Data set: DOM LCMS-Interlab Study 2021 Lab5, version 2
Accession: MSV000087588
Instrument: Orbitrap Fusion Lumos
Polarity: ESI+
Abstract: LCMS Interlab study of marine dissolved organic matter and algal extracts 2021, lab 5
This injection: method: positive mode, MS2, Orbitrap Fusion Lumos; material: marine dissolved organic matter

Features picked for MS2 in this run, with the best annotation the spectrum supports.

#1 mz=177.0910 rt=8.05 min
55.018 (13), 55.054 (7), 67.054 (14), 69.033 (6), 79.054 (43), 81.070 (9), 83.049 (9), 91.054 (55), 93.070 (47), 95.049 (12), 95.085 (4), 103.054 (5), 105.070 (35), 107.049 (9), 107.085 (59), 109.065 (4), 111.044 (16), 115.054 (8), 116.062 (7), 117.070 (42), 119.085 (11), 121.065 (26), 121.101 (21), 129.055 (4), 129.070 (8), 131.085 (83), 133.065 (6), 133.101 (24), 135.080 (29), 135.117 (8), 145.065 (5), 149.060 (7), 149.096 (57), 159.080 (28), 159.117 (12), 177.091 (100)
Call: Ion formula C11H13O2+; adduct and structure open.
Peak formulas, by exact mass: 55.018 = C3H3O+; 55.054 = C4H7+; 67.054 = C5H7+; 69.033 = C4H5O+; 79.054 = C6H7+ (C5H6O2 lost); 81.070 = C6H9+ (C5H4O2 lost); 83.049 = C5H7O+ (C6H6O lost); 91.054 = C7H7+ (C4H6O2 lost); 93.070 = C7H9+ (C4H4O2 lost); 95.049 = C6H7O+ (C5H6O lost); 95.085 = C7H11+ (C4H2O2 lost); 103.054 = C8H7+ (C3H6O2 lost); 105.070 = C8H9+ (C3H4O2 lost); 107.049 = C7H7O+ (C4H6O lost); 107.085 = C8H11+ (C3H2O2 lost); 109.065 = C7H9O+ (C4H4O lost); 111.044 = C6H7O2+ (C5H6 lost); 115.054 = C9H7+ (C2H6O2 lost); 117.070 = C9H9+ (C2H4O2 lost); 119.085 = C9H11+ (C2H2O2 lost); 121.065 = C8H9O+ (C3H4O lost); 121.101 = C9H13+ (C2O2 lost); 129.070 = C10H9+ (CH4O2 lost); 131.085 = C10H11+ (CH2O2 lost); 133.065 = C9H9O+ (C2H4O lost); 133.101 = C10H13+ (CO2 lost); 135.080 = C9H11O+ (C2H2O lost); 145.065 = C10H9O+ (CH4O lost); 149.060 = C9H9O2+ (C2H4 lost); 149.096 = C10H13O+ (CO lost); 159.080 = C11H11O+ (H2O lost); 177.091 = C11H13O2+ (precursor)

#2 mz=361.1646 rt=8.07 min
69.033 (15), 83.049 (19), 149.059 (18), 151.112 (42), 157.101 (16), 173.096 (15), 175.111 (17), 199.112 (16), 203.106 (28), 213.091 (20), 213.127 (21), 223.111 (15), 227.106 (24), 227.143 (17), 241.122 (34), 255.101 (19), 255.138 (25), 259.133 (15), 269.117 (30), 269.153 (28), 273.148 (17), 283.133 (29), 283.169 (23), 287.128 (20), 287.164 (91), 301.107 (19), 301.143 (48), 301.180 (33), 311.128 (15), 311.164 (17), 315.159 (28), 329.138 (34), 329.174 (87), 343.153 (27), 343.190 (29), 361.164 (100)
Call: Ion formula C20H25O6+; adduct and structure open.
Peak formulas, by exact mass: 69.033 = C4H5O+; 83.049 = C5H7O+; 149.059 = C9H9O2+; 151.112 = C10H15O+; 157.101 = C12H13+; 173.096 = C12H13O+; 175.111 = C12H15O+; 199.112 = C14H15O+; 203.106 = C13H15O2+; 213.091 = C14H13O2+; 213.127 = C15H17O+; 223.111 = C16H15O+; 227.106 = C15H15O2+; 227.143 = C16H19O+; 241.122 = C16H17O2+; 255.101 = C16H15O3+; 255.138 = C17H19O2+; 259.133 = C16H19O3+; 269.117 = C17H17O3+ (C3H8O3 lost); 269.153 = C18H21O2+ (C2H4O4 lost); 273.148 = C17H21O3+ (C3H4O3 lost); 283.133 = C18H19O3+ (C2H6O3 lost); 283.169 = C19H23O2+ (CH2O4 lost); 287.128 = C17H19O4+ (C3H6O2 lost); 287.164 = C18H23O3+ (C2H2O3 lost); 301.107 = C17H17O5+ (C3H8O lost); 301.143 = C18H21O4+ (C2H4O2 lost); 311.128 = C19H19O4+ (CH6O2 lost); 315.159 = C19H23O4+ (CH2O2 lost); 329.138 = C19H21O5+ (CH4O lost); 343.153 = C20H23O5+ (H2O lost); 361.164 = C20H25O6+ (precursor)

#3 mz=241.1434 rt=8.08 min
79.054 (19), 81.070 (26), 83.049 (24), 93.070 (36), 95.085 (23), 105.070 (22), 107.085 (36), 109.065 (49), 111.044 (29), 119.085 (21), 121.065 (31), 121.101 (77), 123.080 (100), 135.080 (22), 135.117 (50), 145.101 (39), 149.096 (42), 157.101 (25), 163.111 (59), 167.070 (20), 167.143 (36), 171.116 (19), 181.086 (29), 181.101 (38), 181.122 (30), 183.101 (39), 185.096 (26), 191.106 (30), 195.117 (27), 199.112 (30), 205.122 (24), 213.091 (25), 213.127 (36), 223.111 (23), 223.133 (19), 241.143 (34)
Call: Likely formula C13H20O4 ([M+H]+, ion C13H21O4+).
Peak formulas, by exact mass: 79.054 = C6H7+; 81.070 = C6H9+; 83.049 = C5H7O+; 93.070 = C7H9+; 95.085 = C7H11+; 105.070 = C8H9+; 107.085 = C8H11+; 109.065 = C7H9O+; 111.044 = C6H7O2+; 119.085 = C9H11+; 121.065 = C8H9O+; 121.101 = C9H13+; 123.080 = C8H11O+; 135.080 = C9H11O+; 135.117 = C10H15+; 145.101 = C11H13+ (C2H8O4 lost); 149.096 = C10H13O+ (C3H8O3 lost); 157.101 = C12H13+ (CH8O4 lost); 163.111 = C11H15O+ (C2H6O3 lost); 167.070 = C9H11O3+ (C4H10O lost); 167.143 = C11H19O+ (C2H2O3 lost); 181.086 = C10H13O3+ (C3H8O lost); 181.122 = C11H17O2+ (C2H4O2 lost); 183.101 = C10H15O3+ (C3H6O lost); 191.106 = C12H15O2+ (CH6O2 lost); 205.122 = C13H17O2+ (2 H2O lost); 223.133 = C13H19O3+ (H2O lost); 241.143 = C13H21O4+ (precursor)

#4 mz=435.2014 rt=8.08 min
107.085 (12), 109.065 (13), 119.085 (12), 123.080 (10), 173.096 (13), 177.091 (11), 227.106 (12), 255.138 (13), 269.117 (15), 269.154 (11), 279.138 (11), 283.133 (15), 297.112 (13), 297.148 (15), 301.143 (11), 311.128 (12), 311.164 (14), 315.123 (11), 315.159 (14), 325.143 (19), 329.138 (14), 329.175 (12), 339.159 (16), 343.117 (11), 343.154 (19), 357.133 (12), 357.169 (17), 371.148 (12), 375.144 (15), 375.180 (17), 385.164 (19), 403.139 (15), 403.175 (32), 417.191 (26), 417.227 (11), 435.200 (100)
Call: Likely formula C23H30O8 ([M+H]+, ion C23H31O8+).
Peak formulas, by exact mass: 107.085 = C8H11+; 109.065 = C7H9O+; 119.085 = C9H11+; 123.080 = C8H11O+; 173.096 = C12H13O+; 177.091 = C11H13O2+; 227.106 = C15H15O2+; 255.138 = C17H19O2+; 269.117 = C17H17O3+; 269.154 = C18H21O2+; 283.133 = C18H19O3+; 297.148 = C19H21O3+; 301.143 = C18H21O4+; 311.164 = C20H23O3+; 315.123 = C18H19O5+; 315.159 = C19H23O4+; 325.143 = C20H21O4+; 329.138 = C19H21O5+; 329.175 = C20H25O4+; 339.159 = C21H23O4+ (C2H8O4 lost); 343.154 = C20H23O5+ (C3H8O3 lost); 357.133 = C20H21O6+ (C3H10O2 lost); 357.169 = C21H25O5+ (C2H6O3 lost); 371.148 = C21H23O6+ (C2H8O2 lost); 375.144 = C20H23O7+ (C3H8O lost); 375.180 = C21H27O6+ (C2H4O2 lost); 385.164 = C22H25O6+ (CH6O2 lost); 403.175 = C22H27O7+ (CH4O lost); 417.191 = C23H29O7+ (H2O lost); 435.200 = C23H31O8+ (precursor)

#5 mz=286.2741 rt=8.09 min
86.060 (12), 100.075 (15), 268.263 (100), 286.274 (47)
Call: Likely formula C17H35NO2 ([M+H]+, ion C17H36NO2+).
Peak formulas, by exact mass: 86.060 = C4H8NO+; 100.075 = C5H10NO+; 268.263 = C17H34NO+ (H2O lost); 286.274 = C17H36NO2+ (precursor)

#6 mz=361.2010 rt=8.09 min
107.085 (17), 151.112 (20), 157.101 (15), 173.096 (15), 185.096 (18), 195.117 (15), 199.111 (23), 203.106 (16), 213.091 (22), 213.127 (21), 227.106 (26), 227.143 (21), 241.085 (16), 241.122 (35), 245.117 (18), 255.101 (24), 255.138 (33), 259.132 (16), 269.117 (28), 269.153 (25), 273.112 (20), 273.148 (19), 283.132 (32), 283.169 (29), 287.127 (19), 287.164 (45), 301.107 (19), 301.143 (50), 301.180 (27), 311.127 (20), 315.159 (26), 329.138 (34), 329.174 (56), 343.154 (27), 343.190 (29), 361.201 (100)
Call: Ion formula C21H29O5+; adduct and structure open.
Peak formulas, by exact mass: 107.085 = C8H11+; 151.112 = C10H15O+; 157.101 = C12H13+; 173.096 = C12H13O+; 185.096 = C13H13O+; 195.117 = C15H15+; 199.111 = C14H15O+; 203.106 = C13H15O2+; 213.091 = C14H13O2+; 213.127 = C15H17O+; 227.106 = C15H15O2+; 227.143 = C16H19O+; 241.122 = C16H17O2+; 245.117 = C15H17O3+; 255.138 = C17H19O2+; 259.132 = C16H19O3+; 269.153 = C18H21O2+ (C3H8O3 lost); 273.112 = C16H17O4+ (C5H12O lost); 273.148 = C17H21O3+ (C4H8O2 lost); 283.132 = C18H19O3+ (C3H10O2 lost); 283.169 = C19H23O2+ (C2H6O3 lost); 287.127 = C17H19O4+ (C4H10O lost); 287.164 = C18H23O3+ (C3H6O2 lost); 301.143 = C18H21O4+ (C3H8O lost); 301.180 = C19H25O3+ (C2H4O2 lost); 315.159 = C19H23O4+ (C2H6O lost); 329.174 = C20H25O4+ (CH4O lost); 343.190 = C21H27O4+ (H2O lost); 361.201 = C21H29O5+ (precursor)

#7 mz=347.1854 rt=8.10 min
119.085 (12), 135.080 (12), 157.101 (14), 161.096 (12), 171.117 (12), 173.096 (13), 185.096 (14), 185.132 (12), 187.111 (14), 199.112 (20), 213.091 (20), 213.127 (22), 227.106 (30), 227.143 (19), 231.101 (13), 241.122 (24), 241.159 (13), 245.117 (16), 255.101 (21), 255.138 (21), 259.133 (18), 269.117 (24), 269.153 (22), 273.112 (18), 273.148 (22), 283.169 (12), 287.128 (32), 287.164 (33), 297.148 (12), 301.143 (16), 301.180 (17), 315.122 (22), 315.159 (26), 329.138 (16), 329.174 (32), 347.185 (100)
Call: Ion formula C20H27O5+; adduct and structure open.
Peak formulas, by exact mass: 119.085 = C9H11+; 135.080 = C9H11O+; 157.101 = C12H13+; 161.096 = C11H13O+; 171.117 = C13H15+; 173.096 = C12H13O+; 185.096 = C13H13O+; 185.132 = C14H17+; 187.111 = C13H15O+; 199.112 = C14H15O+; 213.091 = C14H13O2+; 213.127 = C15H17O+; 227.106 = C15H15O2+; 227.143 = C16H19O+; 231.101 = C14H15O3+; 241.122 = C16H17O2+; 241.159 = C17H21O+; 245.117 = C15H17O3+; 255.138 = C17H19O2+ (C3H8O3 lost); 259.133 = C16H19O3+ (C4H8O2 lost); 269.117 = C17H17O3+ (C3H10O2 lost); 269.153 = C18H21O2+ (C2H6O3 lost); 273.112 = C16H17O4+ (C4H10O lost); 273.148 = C17H21O3+ (C3H6O2 lost); 283.169 = C19H23O2+ (CH2O2 + H2O lost); 287.128 = C17H19O4+ (C3H8O lost); 287.164 = C18H23O3+ (C2H4O2 lost); 297.148 = C19H21O3+ (CH6O2 lost); 301.143 = C18H21O4+ (C2H6O lost); 301.180 = C19H25O3+ (CH2O2 lost); 315.159 = C19H23O4+ (CH4O lost); 329.174 = C20H25O4+ (H2O lost); 347.185 = C20H27O5+ (precursor)

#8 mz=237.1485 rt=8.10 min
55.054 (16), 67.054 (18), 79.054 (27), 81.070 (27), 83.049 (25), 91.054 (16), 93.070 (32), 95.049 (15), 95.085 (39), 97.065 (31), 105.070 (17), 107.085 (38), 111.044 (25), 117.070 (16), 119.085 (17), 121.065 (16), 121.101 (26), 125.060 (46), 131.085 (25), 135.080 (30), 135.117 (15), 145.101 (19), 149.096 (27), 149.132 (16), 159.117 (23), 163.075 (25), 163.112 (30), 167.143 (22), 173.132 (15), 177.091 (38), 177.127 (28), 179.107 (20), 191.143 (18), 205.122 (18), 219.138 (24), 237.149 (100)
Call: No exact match. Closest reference: Walleminone, C=C1CC(O)C(O)C(C)C(=O)CC2C1CC2(C)C ([M+H-H2O]+ 235.1693), shifted by +1.9793 (+O -CH2). Ion formula C14H21O3+. The formula is firmer than the structure.
Peak formulas, by exact mass: 67.054 = C5H7+; 79.054 = C6H7+; 81.070 = C6H9+; 83.049 = C5H7O+; 91.054 = C7H7+; 93.070 = C7H9+; 95.049 = C6H7O+; 95.085 = C7H11+; 97.065 = C6H9O+; 105.070 = C8H9+; 107.085 = C8H11+; 111.044 = C6H7O2+; 117.070 = C9H9+; 119.085 = C9H11+; 121.065 = C8H9O+; 121.101 = C9H13+; 125.060 = C7H9O2+; 131.085 = C10H11+; 135.080 = C9H11O+; 135.117 = C10H15+; 145.101 = C11H13+ (C3H8O3 lost); 149.096 = C10H13O+ (C4H8O2 lost); 159.117 = C12H15+ (C2H6O3 lost); 163.075 = C10H11O2+ (C4H10O lost); 163.112 = C11H15O+ (C3H6O2 lost); 173.132 = C13H17+ (CH2O2 + H2O lost); 177.091 = C11H13O2+ (C3H8O lost); 177.127 = C12H17O+ (C2H4O2 lost); 179.107 = C11H15O2+ (C3H6O lost); 191.143 = C13H19O+ (CH2O2 lost); 219.138 = C14H19O2+ (H2O lost); 237.149 = C14H21O3+ (precursor)

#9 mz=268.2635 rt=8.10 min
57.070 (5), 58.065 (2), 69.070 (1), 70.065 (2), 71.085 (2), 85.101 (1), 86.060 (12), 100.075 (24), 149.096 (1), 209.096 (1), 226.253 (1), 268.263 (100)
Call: Ion formula C17H34NO+; adduct and structure open.
Peak formulas, by exact mass: 57.070 = C4H9+; 58.065 = C3H8N+; 69.070 = C5H9+; 70.065 = C4H8N+; 71.085 = C5H11+; 85.101 = C6H13+; 86.060 = C4H8NO+; 100.075 = C5H10NO+; 226.253 = C15H32N+ (C2H2O lost); 268.263 = C17H34NO+ (precursor)

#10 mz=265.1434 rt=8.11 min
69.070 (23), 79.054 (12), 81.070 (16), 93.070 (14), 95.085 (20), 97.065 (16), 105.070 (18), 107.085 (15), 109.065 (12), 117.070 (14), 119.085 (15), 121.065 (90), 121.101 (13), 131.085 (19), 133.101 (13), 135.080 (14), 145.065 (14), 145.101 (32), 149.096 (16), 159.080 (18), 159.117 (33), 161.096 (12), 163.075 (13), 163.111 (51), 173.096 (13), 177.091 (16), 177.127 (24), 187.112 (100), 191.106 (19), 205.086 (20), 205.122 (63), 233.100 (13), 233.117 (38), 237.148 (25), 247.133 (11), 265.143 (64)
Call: Ion formula C15H21O4+; adduct and structure open.
Peak formulas, by exact mass: 69.070 = C5H9+; 79.054 = C6H7+; 81.070 = C6H9+; 93.070 = C7H9+; 95.085 = C7H11+; 97.065 = C6H9O+; 105.070 = C8H9+; 107.085 = C8H11+; 109.065 = C7H9O+; 117.070 = C9H9+; 119.085 = C9H11+; 121.065 = C8H9O+; 121.101 = C9H13+; 131.085 = C10H11+; 133.101 = C10H13+; 135.080 = C9H11O+; 145.065 = C10H9O+; 145.101 = C11H13+; 149.096 = C10H13O+; 159.080 = C11H11O+; 159.117 = C12H15+; 161.096 = C11H13O+; 163.075 = C10H11O2+; 163.111 = C11H15O+; 173.096 = C12H13O+ (C3H8O3 lost); 177.091 = C11H13O2+ (C4H8O2 lost); 177.127 = C12H17O+ (C3H4O3 lost); 187.112 = C13H15O+ (C2H6O3 lost); 191.106 = C12H15O2+ (C3H6O2 lost); 205.086 = C12H13O3+ (C3H8O lost); 205.122 = C13H17O2+ (C2H4O2 lost); 233.117 = C14H17O3+ (CH4O lost); 237.148 = C14H21O3+ (CO lost); 247.133 = C15H19O3+ (H2O lost); 265.143 = C15H21O4+ (precursor)

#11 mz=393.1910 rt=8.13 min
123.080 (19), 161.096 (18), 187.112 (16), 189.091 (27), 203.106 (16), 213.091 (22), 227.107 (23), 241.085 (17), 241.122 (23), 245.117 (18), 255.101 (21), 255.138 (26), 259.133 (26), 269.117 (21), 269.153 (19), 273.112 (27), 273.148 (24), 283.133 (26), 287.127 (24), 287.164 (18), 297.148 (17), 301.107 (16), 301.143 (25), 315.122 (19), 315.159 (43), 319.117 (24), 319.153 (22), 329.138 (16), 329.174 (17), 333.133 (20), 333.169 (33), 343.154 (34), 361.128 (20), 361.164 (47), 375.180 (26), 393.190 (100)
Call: Likely formula C21H28O7 ([M+H]+, ion C21H29O7+).
Peak formulas, by exact mass: 123.080 = C8H11O+; 161.096 = C11H13O+; 187.112 = C13H15O+; 189.091 = C12H13O2+; 203.106 = C13H15O2+; 213.091 = C14H13O2+; 227.107 = C15H15O2+; 241.122 = C16H17O2+; 245.117 = C15H17O3+; 255.138 = C17H19O2+; 259.133 = C16H19O3+; 269.153 = C18H21O2+; 273.112 = C16H17O4+; 273.148 = C17H21O3+; 283.133 = C18H19O3+; 287.127 = C17H19O4+; 287.164 = C18H23O3+; 297.148 = C19H21O3+ (C2H8O4 lost); 301.143 = C18H21O4+ (C3H8O3 lost); 315.122 = C18H19O5+ (C3H10O2 lost); 315.159 = C19H23O4+ (C2H6O3 lost); 319.117 = C17H19O6+ (C4H10O lost); 319.153 = C18H23O5+ (C3H6O2 lost); 329.138 = C19H21O5+ (C2H8O2 lost); 329.174 = C20H25O4+ (CH2O2 + H2O lost); 333.133 = C18H21O6+ (C3H8O lost); 333.169 = C19H25O5+ (C2H4O2 lost); 343.154 = C20H23O5+ (CH6O2 lost); 361.164 = C20H25O6+ (CH4O lost); 375.180 = C21H27O6+ (H2O lost); 393.190 = C21H29O7+ (precursor)

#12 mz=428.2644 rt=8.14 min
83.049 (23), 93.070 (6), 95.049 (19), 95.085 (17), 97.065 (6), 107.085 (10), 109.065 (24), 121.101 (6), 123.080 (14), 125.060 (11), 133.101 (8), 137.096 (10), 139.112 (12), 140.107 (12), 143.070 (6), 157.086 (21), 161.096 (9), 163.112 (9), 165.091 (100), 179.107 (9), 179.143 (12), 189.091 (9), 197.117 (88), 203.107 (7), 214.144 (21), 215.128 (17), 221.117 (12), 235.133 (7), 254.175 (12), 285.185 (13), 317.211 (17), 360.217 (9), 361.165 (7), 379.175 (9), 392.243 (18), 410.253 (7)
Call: Likely formula C22H37NO7 ([M+H]+, ion C22H38NO7+).
Peak formulas, by exact mass: 83.049 = C5H7O+; 93.070 = C7H9+; 95.049 = C6H7O+; 95.085 = C7H11+; 97.065 = C6H9O+; 107.085 = C8H11+; 109.065 = C7H9O+; 121.101 = C9H13+; 123.080 = C8H11O+; 125.060 = C7H9O2+; 133.101 = C10H13+; 137.096 = C9H13O+; 139.112 = C9H15O+; 140.107 = C8H14NO+; 143.070 = C7H11O3+; 157.086 = C8H13O3+; 161.096 = C11H13O+; 163.112 = C11H15O+; 165.091 = C10H13O2+; 179.107 = C11H15O2+; 179.143 = C12H19O+; 189.091 = C12H13O2+; 197.117 = C11H17O3+; 203.107 = C13H15O2+; 214.144 = C11H20NO3+; 215.128 = C11H19O4+; 221.117 = C13H17O3+; 235.133 = C14H19O3+; 254.175 = C14H24NO3+; 285.185 = C19H25O2+; 317.211 = C20H29O3+; 360.217 = C21H30NO4+ (CH8O3 lost); 392.243 = C22H34NO5+ (2 H2O lost); 410.253 = C22H36NO6+ (H2O lost)

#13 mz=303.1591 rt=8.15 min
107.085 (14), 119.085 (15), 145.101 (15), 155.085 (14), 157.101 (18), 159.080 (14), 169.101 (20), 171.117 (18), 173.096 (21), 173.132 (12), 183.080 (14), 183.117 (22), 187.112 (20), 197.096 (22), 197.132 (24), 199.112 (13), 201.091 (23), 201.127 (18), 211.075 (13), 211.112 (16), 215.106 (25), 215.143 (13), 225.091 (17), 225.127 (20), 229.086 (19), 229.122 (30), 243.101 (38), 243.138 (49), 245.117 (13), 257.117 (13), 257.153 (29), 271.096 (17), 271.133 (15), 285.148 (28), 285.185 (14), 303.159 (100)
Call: The ion is best explained as C18H23O4+.
Peak formulas, by exact mass: 107.085 = C8H11+; 119.085 = C9H11+; 145.101 = C11H13+; 155.085 = C12H11+; 157.101 = C12H13+; 159.080 = C11H11O+; 169.101 = C13H13+; 171.117 = C13H15+; 173.096 = C12H13O+; 173.132 = C13H17+; 183.080 = C13H11O+; 183.117 = C14H15+; 187.112 = C13H15O+; 197.096 = C14H13O+; 197.132 = C15H17+; 199.112 = C14H15O+; 201.091 = C13H13O2+; 201.127 = C14H17O+; 211.112 = C15H15O+ (C3H8O3 lost); 215.106 = C14H15O2+ (C4H8O2 lost); 215.143 = C15H19O+ (C3H4O3 lost); 225.091 = C15H13O2+ (C3H10O2 lost); 225.127 = C16H17O+ (C2H6O3 lost); 229.086 = C14H13O3+ (C4H10O lost); 229.122 = C15H17O2+ (C3H6O2 lost); 243.101 = C15H15O3+ (C3H8O lost); 243.138 = C16H19O2+ (C2H4O2 lost); 245.117 = C15H17O3+ (C3H6O lost); 257.117 = C16H17O3+ (C2H6O lost); 257.153 = C17H21O2+ (CH2O2 lost); 271.133 = C17H19O3+ (CH4O lost); 285.148 = C18H21O3+ (H2O lost); 303.159 = C18H23O4+ (precursor)

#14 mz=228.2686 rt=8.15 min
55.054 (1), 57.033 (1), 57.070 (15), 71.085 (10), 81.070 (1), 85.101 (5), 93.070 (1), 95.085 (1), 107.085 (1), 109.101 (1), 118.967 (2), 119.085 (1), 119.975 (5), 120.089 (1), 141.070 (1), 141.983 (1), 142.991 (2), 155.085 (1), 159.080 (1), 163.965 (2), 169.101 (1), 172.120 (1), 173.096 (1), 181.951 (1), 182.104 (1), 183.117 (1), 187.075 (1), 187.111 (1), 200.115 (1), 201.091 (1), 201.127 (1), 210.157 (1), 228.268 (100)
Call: Ion formula C15H34N+; adduct and structure open. Likely class: Organonitrogen compounds.
Peak formulas, by exact mass: 55.054 = C4H7+; 57.070 = C4H9+; 71.085 = C5H11+; 85.101 = C6H13+; 228.268 = C15H34N+ (precursor)

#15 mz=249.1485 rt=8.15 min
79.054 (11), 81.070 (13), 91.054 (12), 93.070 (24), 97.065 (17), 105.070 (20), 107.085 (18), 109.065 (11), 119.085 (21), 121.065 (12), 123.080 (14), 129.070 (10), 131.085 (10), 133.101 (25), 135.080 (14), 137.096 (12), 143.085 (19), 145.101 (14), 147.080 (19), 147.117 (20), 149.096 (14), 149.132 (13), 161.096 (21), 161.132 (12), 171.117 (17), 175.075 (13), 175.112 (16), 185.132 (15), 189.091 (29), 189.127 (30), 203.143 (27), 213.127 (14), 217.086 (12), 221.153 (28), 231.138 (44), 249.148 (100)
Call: Likely formula C15H20O3 ([M+H]+, ion C15H21O3+).
Peak formulas, by exact mass: 79.054 = C6H7+; 81.070 = C6H9+; 91.054 = C7H7+; 93.070 = C7H9+; 97.065 = C6H9O+; 105.070 = C8H9+; 107.085 = C8H11+; 109.065 = C7H9O+; 119.085 = C9H11+; 121.065 = C8H9O+; 123.080 = C8H11O+; 129.070 = C10H9+; 131.085 = C10H11+; 133.101 = C10H13+; 135.080 = C9H11O+; 137.096 = C9H13O+; 143.085 = C11H11+; 145.101 = C11H13+; 147.080 = C10H11O+; 147.117 = C11H15+; 149.096 = C10H13O+; 149.132 = C11H17+; 161.096 = C11H13O+ (C4H8O2 lost); 161.132 = C12H17+ (C3H4O3 lost); 171.117 = C13H15+ (C2H6O3 lost); 175.075 = C11H11O2+ (C4H10O lost); 175.112 = C12H15O+ (C3H6O2 lost); 185.132 = C14H17+ (CH2O2 + H2O lost); 189.091 = C12H13O2+ (C3H8O lost); 189.127 = C13H17O+ (C2H4O2 lost); 203.143 = C14H19O+ (CH2O2 lost); 213.127 = C15H17O+ (2 H2O lost); 221.153 = C14H21O2+ (CO lost); 231.138 = C15H19O2+ (H2O lost); 249.148 = C15H21O3+ (precursor)

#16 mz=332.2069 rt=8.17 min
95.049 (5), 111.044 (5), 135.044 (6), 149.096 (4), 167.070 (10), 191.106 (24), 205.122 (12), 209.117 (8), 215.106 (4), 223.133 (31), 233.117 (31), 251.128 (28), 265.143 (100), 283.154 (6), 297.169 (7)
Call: Likely formula C16H26O6 ([M+NH4]+, ion C16H30NO6+).
Peak formulas, by exact mass: 95.049 = C6H7O+; 111.044 = C6H7O2+; 135.044 = C8H7O2+; 149.096 = C10H13O+; 167.070 = C9H11O3+; 205.122 = C13H17O2+; 215.106 = C14H15O2+; 223.133 = C13H19O3+; 233.117 = C14H17O3+ (C2H13NO3 lost); 251.128 = C14H19O4+ (C2H11NO2 lost); 265.143 = C15H21O4+ (CH9NO2 lost); 283.154 = C15H23O5+ (CH7NO lost); 297.169 = C16H25O5+ (H2O + NH3 lost)

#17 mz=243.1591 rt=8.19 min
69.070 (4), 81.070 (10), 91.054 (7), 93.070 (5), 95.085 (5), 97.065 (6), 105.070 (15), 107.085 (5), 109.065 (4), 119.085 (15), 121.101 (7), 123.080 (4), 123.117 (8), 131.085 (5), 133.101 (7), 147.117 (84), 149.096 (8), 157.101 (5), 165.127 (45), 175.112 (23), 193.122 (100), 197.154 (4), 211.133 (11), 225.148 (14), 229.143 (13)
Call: Ion formula C13H23O4+; adduct and structure open.
Peak formulas, by exact mass: 69.070 = C5H9+; 81.070 = C6H9+; 91.054 = C7H7+; 93.070 = C7H9+; 95.085 = C7H11+; 97.065 = C6H9O+; 105.070 = C8H9+; 107.085 = C8H11+; 109.065 = C7H9O+; 119.085 = C9H11+; 121.101 = C9H13+; 123.080 = C8H11O+; 123.117 = C9H15+; 131.085 = C10H11+; 133.101 = C10H13+; 147.117 = C11H15+ (C2H8O4 lost); 149.096 = C10H13O+ (C3H10O3 lost); 157.101 = C12H13+ (CH10O4 lost); 165.127 = C11H17O+ (C2H6O3 lost); 175.112 = C12H15O+ (CH8O3 lost); 193.122 = C12H17O2+ (CH6O2 lost); 197.154 = C12H21O2+ (CH2O2 lost); 211.133 = C12H19O3+ (CH4O lost); 225.148 = C13H21O3+ (H2O lost); 229.143 = C12H21O4+ (CH2 lost)

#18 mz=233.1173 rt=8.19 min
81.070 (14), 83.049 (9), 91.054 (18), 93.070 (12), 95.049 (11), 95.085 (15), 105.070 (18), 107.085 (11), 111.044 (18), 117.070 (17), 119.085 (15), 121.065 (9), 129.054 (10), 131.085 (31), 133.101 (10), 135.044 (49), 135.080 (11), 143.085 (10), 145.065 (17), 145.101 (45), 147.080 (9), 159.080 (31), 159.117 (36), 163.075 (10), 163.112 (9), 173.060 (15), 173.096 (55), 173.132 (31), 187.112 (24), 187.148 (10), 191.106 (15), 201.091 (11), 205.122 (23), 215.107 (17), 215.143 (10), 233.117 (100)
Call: Ion formula C14H17O3+; adduct and structure open.
Peak formulas, by exact mass: 81.070 = C6H9+; 83.049 = C5H7O+; 91.054 = C7H7+; 93.070 = C7H9+; 95.049 = C6H7O+; 95.085 = C7H11+; 105.070 = C8H9+; 107.085 = C8H11+; 111.044 = C6H7O2+; 117.070 = C9H9+; 119.085 = C9H11+; 121.065 = C8H9O+; 129.054 = C6H9O3+; 131.085 = C10H11+; 133.101 = C10H13+; 135.044 = C8H7O2+ (C6H10O lost); 135.080 = C9H11O+ (C5H6O2 lost); 143.085 = C11H11+ (C3H6O3 lost); 145.065 = C10H9O+ (C4H8O2 lost); 145.101 = C11H13+ (C3H4O3 lost); 147.080 = C10H11O+ (C4H6O2 lost); 159.080 = C11H11O+ (C3H6O2 lost); 159.117 = C12H15+ (C2H2O3 lost); 163.075 = C10H11O2+ (C4H6O lost); 163.112 = C11H15O+ (C3H2O2 lost); 173.060 = C11H9O2+ (C3H8O lost); 173.096 = C12H13O+ (C2H4O2 lost); 187.112 = C13H15O+ (CH2O2 lost); 191.106 = C12H15O2+ (C2H2O lost); 201.091 = C13H13O2+ (CH4O lost); 205.122 = C13H17O2+ (CO lost); 215.107 = C14H15O2+ (H2O lost); 233.117 = C14H17O3+ (precursor)
